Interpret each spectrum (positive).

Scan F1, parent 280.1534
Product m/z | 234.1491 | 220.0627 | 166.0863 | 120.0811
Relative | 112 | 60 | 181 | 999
annotation | C14H20NO2+ | - | C9H12NO2+ | C8H10N+
Annotation?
The ion is C15H22NO4+. Class: Carboxylic acids and derivatives. Observed at 631 s.

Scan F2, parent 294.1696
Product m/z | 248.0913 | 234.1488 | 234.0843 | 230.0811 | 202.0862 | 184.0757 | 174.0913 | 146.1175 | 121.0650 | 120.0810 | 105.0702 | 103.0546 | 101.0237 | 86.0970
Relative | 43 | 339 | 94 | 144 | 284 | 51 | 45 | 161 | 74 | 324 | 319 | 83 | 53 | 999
annotation | - | C14H20NO2+ | - | - | - | - | C11H12NO+ | C7H16NO2+ | C8H9O+ | C8H10N+ | C8H9+ | C8H7+ | C4H5O3+ | C5H12N+
What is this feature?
The ion is C16H24NO4+. Class: Carboxylic acids and derivatives. Observed at 632 s.

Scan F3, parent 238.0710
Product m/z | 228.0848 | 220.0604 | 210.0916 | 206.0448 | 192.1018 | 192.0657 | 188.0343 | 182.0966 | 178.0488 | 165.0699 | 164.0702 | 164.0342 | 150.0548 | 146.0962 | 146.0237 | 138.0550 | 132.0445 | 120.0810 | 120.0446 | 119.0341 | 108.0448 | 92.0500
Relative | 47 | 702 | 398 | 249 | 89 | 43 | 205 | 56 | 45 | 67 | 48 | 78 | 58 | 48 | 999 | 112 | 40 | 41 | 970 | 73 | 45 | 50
annotation | - | C11H10NO4+ | - | C10H8NO4+ | - | C10H10NO3+ | C10H6NO3+ | - | - | - | C9H10NO2+ | C8H6NO3+ | C8H8NO2+ | - | - | C7H8NO2+ | C8H6NO+ | C8H10N+ | C7H6NO+ | C4H7O4+ | C6H6NO+ | C6H6N+
What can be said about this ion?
Ion C11H12NO5+, likely [M+H]+ of C11H11NO5; structure open. Class: Benzene and substituted derivatives. Observed at 632 s.

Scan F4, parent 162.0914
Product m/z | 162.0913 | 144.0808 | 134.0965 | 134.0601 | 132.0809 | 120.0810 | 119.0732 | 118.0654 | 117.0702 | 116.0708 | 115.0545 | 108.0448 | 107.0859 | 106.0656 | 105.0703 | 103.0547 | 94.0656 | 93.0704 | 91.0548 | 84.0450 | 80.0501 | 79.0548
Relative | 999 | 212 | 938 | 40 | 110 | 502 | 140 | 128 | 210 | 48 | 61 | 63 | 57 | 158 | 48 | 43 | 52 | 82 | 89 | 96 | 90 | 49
annotation | C10H12NO+ precursor | C10H10N+ | C9H12N+ | C8H8NO+ | C9H10N+ | C8H10N+ | C8H9N+• | C8H8N+ | C9H9+ | - | C9H7+ | C6H6NO+ | C8H11+ | C7H8N+ | C8H9+ | C8H7+ | C6H8N+ | C7H9+ | C7H7+ | C4H6NO+ | C5H6N+ | C6H7+
Identity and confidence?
Ion C10H12NO+, likely [M+H]+ of C10H11NO; structure open. Observed at 633 s.

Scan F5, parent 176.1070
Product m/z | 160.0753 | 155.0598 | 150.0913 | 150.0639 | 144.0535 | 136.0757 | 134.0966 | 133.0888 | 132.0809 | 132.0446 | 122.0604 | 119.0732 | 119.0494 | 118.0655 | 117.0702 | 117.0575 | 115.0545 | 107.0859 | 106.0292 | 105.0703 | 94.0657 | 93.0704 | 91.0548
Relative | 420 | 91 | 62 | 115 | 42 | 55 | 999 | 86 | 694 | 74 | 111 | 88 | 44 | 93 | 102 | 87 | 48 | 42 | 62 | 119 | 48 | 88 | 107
annotation | C10H10NO+ | - | C9H12NO+ | - | - | C8H10NO+ | C9H12N+ | - | C9H10N+ | C8H6NO+ | C7H8NO+ | - | C8H7O+ | C8H8N+ | C9H9+ | - | C9H7+ | C8H11+ | C6H4NO+ | C8H9+ | C6H8N+ | C7H9+ | C7H7+
Which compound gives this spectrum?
The ion is C11H14NO+. Observed at 634 s.

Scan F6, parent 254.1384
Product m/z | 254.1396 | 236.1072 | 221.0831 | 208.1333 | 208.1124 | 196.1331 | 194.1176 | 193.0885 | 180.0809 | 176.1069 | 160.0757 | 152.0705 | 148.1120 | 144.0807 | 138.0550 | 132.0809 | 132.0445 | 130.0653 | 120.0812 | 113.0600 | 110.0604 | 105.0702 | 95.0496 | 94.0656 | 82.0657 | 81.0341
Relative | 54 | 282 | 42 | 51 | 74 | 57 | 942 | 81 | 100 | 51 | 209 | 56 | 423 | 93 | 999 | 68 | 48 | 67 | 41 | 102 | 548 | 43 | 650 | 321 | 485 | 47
annotation | C13H20NO4+ precursor | - | - | C12H18NO2+ | - | C11H18NO2+ | C11H16NO2+ | - | - | C11H14NO+ | C10H10NO+ | C8H10NO2+ | C10H14N+ | C10H10N+ | C7H8NO2+ | C9H10N+ | C8H6NO+ | C9H8N+ | C8H10N+ | C6H9O2+ | C6H8NO+ | C8H9+ | C6H7O+ | C6H8N+ | C5H8N+ | C5H5O+
What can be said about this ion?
Ion C13H20NO4+, likely [M+H]+ of C13H19NO4; structure open. Observed at 635 s.

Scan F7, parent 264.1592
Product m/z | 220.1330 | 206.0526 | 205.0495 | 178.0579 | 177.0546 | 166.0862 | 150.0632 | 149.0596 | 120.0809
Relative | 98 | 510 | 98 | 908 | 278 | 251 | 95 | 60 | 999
annotation | C13H18NO2+ | - | - | - | C10H9O3+ | C9H12NO2+ | - | C9H9O2+ | C8H10N+
Which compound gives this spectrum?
Ion C15H22NO3+, likely [M+H]+ of C15H21NO3; structure open. Class: Carboxylic acids and derivatives. Observed at 635 s.
Possible structures for C15H21NO3 [M+H]+ (probability): Phe-C6:0, CCCCCC(=O)NC(Cc1ccccc1)C(=O)O 0.18; 2-(4-methylpentanoylamino)-3-phenylpropanoic acid, CC(C)CCC(=O)NC(Cc1ccccc1)C(=O)O 0.13; other 0.69

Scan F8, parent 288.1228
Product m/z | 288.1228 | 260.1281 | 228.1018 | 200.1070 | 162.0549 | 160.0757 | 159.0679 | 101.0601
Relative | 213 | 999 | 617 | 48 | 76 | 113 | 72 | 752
annotation | C16H18NO4+ precursor | C15H18NO3+ | C14H14NO2+ | C13H14NO+ | C9H8NO2+ | C10H10NO+ | - | C5H9O2+
Which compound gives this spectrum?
The ion is C16H18NO4+. Observed at 636 s.

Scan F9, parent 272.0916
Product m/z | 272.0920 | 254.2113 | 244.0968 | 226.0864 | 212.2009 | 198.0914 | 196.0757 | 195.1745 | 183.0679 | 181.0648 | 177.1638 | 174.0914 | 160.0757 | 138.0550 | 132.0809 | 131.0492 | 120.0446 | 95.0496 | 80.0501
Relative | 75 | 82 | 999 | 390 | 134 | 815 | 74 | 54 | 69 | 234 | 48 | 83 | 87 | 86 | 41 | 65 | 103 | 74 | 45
annotation | C15H14NO4+ precursor | - | C14H14NO3+ | C14H12NO2+ | - | C13H12NO+ | C13H10NO+ | - | - | C13H9O+ | - | C11H12NO+ | C10H10NO+ | C7H8NO2+ | C9H10N+ | C9H7O+ | C7H6NO+ | C6H7O+ | C5H6N+
Best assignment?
The ion is C15H14NO4+. Class: Carboxylic acids and derivatives. Observed at 639 s.

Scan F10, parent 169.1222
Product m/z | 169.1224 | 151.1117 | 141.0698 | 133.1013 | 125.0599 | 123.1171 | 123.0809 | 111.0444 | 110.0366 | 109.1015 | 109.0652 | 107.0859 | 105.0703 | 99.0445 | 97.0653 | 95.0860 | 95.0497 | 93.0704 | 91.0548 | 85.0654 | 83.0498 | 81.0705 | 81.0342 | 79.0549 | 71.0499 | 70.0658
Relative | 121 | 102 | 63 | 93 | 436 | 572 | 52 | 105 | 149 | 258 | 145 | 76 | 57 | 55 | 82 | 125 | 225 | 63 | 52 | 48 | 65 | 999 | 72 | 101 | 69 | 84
annotation | C10H17O2+ precursor | C10H15O+ | - | C10H13+ | C7H9O2+ | C9H15+ | C8H11O+ | C6H7O2+ | - | C8H13+ | C7H9O+ | C8H11+ | C8H9+ | C5H7O2+ | C6H9O+ | C7H11+ | C6H7O+ | C7H9+ | C7H7+ | C5H9O+ | C5H7O+ | C6H9+ | C5H5O+ | C6H7+ | C4H7O+ | -
Which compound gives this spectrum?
Ion C10H17O2+, likely [M+H]+ of C10H16O2; structure open. Observed at 646 s.
Possible structures for C10H16O2 [M+H]+ (probability): Chrysanthemic acid, CC(C)=CC1C(C(=O)O)C1(C)C 0.07; CC1COC(=O)C2C(C)CCC12 0.07; other 0.86

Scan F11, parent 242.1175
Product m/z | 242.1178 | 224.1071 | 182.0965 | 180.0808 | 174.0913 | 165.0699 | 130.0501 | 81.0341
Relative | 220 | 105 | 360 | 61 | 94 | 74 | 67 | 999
annotation | C15H16NO2+ precursor | C15H14NO+ | C13H12N+ | C13H10N+ | C11H12NO+ | C13H9+ | - | C5H5O+
Best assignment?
The ion is C15H16NO2+. Observed at 651 s.

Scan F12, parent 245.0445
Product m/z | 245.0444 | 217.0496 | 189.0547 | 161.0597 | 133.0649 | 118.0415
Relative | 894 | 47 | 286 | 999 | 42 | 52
annotation | C13H9O5+ precursor | C12H9O4+ | C11H9O3+ | C10H9O2+ | - | -
Identity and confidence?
The ion is C13H9O5+. Observed at 651 s.

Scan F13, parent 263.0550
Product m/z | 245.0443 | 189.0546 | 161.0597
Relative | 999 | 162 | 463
annotation | C13H9O5+ | C11H9O3+ | C10H9O2+
Which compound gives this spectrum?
Ion C13H11O6+, likely [M+H]+ of C13H10O6; structure open. Observed at 651 s.
Possible structures for C13H10O6 [M+H]+ (probability): 2-(4-methoxyphenyl)furan-3,4-dicarboxylic acid, COc1ccc(-c2occ(C(=O)O)c2C(=O)O)cc1 0.07; COc1cc(O)c2c(=O)oc(C=CC(=O)O)cc2c1 0.04; other 0.89

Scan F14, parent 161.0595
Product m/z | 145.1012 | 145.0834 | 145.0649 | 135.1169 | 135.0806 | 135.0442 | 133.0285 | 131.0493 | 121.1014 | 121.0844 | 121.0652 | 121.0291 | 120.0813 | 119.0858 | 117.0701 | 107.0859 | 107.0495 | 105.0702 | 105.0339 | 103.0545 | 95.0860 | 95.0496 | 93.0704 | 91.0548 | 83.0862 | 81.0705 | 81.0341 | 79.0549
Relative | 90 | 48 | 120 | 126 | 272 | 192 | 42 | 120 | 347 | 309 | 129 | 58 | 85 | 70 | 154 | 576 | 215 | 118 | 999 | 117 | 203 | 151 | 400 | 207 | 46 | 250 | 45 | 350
annotation | - | - | - | - | - | C8H7O2+ | C8H5O2+ | C9H7O+ | - | - | - | C7H5O2+ | - | - | C9H9+ | - | C7H7O+ | C8H9+ | C7H5O+ | C8H7+ | - | C6H7O+ | - | C7H7+ | - | - | C5H5O+ | C6H7+
Which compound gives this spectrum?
The ion is C10H9O2+. Observed at 652 s.

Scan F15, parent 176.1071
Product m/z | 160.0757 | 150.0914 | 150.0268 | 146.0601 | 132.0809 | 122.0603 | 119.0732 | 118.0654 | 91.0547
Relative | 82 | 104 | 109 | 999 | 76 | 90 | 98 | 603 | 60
annotation | C10H10NO+ | C9H12NO+ | - | C9H8NO+ | C9H10N+ | C7H8NO+ | - | C8H8N+ | C7H7+
Best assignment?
The ion is C11H14NO+. Observed at 658 s.

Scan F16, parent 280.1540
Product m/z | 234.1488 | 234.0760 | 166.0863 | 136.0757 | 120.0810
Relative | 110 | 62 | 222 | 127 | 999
annotation | C14H20NO2+ | - | C9H12NO2+ | C8H10NO+ | C8H10N+
Identity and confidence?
The ion is C15H22NO4+. Class: Carboxylic acids and derivatives. Observed at 665 s.

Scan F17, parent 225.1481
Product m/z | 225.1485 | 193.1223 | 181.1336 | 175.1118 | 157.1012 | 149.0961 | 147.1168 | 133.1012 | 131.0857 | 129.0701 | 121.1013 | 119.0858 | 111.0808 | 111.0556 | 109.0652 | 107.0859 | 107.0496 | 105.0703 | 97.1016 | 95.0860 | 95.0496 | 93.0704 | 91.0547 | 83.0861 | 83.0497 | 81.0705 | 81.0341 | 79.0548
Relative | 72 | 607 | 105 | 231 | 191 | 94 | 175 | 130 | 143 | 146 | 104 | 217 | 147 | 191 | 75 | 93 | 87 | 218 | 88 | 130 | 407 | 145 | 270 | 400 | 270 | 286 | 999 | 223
annotation | C13H21O3+ precursor | C12H17O2+ | - | C12H15O+ | C12H13+ | C10H13O+ | C11H15+ | C10H13+ | C10H11+ | C10H9+ | C9H13+ | C9H11+ | C7H11O+ | - | C7H9O+ | C8H11+ | C7H7O+ | C8H9+ | C7H13+ | C7H11+ | C6H7O+ | C7H9+ | C7H7+ | C6H11+ | C5H7O+ | C6H9+ | C5H5O+ | C6H7+
Annotation?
Ion C13H21O3+, likely [M+H]+ of C13H20O3; structure open. Observed at 665 s.
Possible structures for C13H20O3 [M+H]+ (probability): methyl 8-(furan-2-yl)octanoate, COC(=O)CCCCCCCc1ccco1 0.18; other 0.82

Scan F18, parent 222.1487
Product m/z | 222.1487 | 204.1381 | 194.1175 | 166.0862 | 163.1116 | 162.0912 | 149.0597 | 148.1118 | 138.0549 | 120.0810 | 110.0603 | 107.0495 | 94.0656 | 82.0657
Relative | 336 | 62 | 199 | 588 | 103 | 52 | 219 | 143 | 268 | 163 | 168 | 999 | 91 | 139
annotation | C13H20NO2+ precursor | C13H18NO+ | C11H16NO2+ | C9H12NO2+ | C11H15O+ | C10H12NO+ | C9H9O2+ | C10H14N+ | C7H8NO2+ | C8H10N+ | C6H8NO+ | C7H7O+ | C6H8N+ | C5H8N+
Which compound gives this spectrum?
Tentative composition C13H20NO2+. Observed at 666 s.

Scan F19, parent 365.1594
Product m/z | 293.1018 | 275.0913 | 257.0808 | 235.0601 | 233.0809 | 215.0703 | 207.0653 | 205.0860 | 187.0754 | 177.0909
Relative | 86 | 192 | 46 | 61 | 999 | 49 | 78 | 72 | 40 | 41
annotation | C15H17O6+ | C15H15O5+ | - | C12H11O5+ | C13H13O4+ | C13H11O3+ | C11H11O4+ | C12H13O3+ | C12H11O2+ | C11H13O2+
Best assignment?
Ion C19H25O7+, likely [M+H]+ of C19H24O7; structure open. Observed at 667 s.

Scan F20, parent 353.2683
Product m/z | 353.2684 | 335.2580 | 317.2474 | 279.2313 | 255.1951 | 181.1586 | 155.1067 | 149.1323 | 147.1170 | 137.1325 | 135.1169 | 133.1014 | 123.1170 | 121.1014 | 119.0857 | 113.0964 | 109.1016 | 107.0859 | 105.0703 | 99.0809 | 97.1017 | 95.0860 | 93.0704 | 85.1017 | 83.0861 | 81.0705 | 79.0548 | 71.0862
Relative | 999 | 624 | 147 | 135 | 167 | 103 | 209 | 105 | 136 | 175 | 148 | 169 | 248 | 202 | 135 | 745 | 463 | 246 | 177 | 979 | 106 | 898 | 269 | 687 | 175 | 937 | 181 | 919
annotation | C21H37O4+ precursor | C21H35O3+ | C21H33O2+ | - | - | C12H21O+ | C9H15O2+ | C11H17+ | C11H15+ | C10H17+ | C10H15+ | C10H13+ | C9H15+ | C9H13+ | C9H11+ | C7H13O+ | C8H13+ | C8H11+ | C8H9+ | C6H11O+ | C7H13+ | C7H11+ | C7H9+ | C6H13+ | C6H11+ | C6H9+ | C6H7+ | C5H11+
Identity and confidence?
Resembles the [M+H-H2O]+ spectrum of FA 18:1;O2 (m/z 297.2424); the precursor differs by +C3H4O. That gives C21H37O4+. Treat the relationship as a lead only. Observed at 668 s.

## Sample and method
Organism listed for the study: Streptomyces
Instrument: Q Exactive
Sample metadata: extract: methanol; genotype: wild type
Dataset: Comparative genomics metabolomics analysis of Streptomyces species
